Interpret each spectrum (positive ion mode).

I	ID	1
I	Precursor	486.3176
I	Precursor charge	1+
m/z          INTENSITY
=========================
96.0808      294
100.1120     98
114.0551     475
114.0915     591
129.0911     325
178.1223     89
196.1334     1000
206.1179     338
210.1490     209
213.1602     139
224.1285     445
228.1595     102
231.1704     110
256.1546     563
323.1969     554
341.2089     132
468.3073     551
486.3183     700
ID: Ion C24H44N3O7+, likely [M+H]+ of C24H43N3O7; structure open. Retention 5.6 min.
Peak formulas, by exact mass: 486.3183 = C24H44N3O7+ (precursor) | 468.3073 = C24H42N3O6+ (loss of H2O) | 323.1969 = C17H27N2O4+ (loss of C7H17NO3) | 256.1546 = C13H22NO4+ | 231.1704 = C11H23N2O3+ | 228.1595 = C12H22NO3+ | 224.1285 = C12H18NO3+ | 213.1602 = C11H21N2O2+ | 210.1490 = C12H20NO2+ | 206.1179 = C12H16NO2+ | 196.1334 = C11H18NO2+ | 178.1223 = C11H16NO+ | 129.0911 = C7H13O2+ | 114.0915 = C6H12NO+ | 114.0551 = C5H8NO2+ | 100.1120 = C6H14N+ | 96.0808 = C6H10N+

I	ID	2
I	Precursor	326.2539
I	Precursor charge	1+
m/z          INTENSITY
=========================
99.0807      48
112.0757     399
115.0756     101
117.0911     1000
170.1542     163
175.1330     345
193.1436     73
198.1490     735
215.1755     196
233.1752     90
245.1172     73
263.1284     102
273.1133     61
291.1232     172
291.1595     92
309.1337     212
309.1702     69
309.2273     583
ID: Composition C15H36NO6+; not identified further. Likely class: Organooxygen compounds. Retention 5.6 min.
Peak formulas, by exact mass: 309.2273 = C15H33O6+ (loss of NH3) | 233.1752 = C12H25O4+ (loss of C3H11NO2) | 193.1436 = C9H21O4+ (loss of C6H15NO2) | 175.1330 = C9H19O3+ (loss of C6H17NO3) | 170.1542 = C10H20NO+ (loss of C5H16O5) | 117.0911 = C6H13O2+ | 115.0756 = C6H11O2+ | 99.0807 = C6H11O+

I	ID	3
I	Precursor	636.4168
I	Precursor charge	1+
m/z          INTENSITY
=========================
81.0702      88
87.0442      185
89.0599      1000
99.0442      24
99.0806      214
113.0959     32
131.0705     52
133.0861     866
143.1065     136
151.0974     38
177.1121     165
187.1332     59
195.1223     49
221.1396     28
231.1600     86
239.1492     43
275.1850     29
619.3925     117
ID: Ion C28H62NO14+, likely [M+NH4]+ of C28H58O14; structure open. Retention 5.7 min.
Peak formulas, by exact mass: 619.3925 = C28H59O14+ (loss of NH3) | 239.1492 = C10H23O6+ | 231.1600 = C12H23O4+ | 195.1223 = C8H19O5+ | 187.1332 = C10H19O3+ | 177.1121 = C8H17O4+ | 143.1065 = C8H15O2+ | 133.0861 = C6H13O3+ | 131.0705 = C6H11O3+ | 99.0806 = C6H11O+ | 89.0599 = C4H9O2+ | 87.0442 = C4H7O2+ | 81.0702 = C6H9+

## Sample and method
Source given for the study: environmental samples
Acquired on: Q Exactive
Material: reef water dissolved organic matter
Setting: coral reef
Dataset: Moorea2021 Diel PearlJam Recharge
Keywords: Coral reefs, DOM
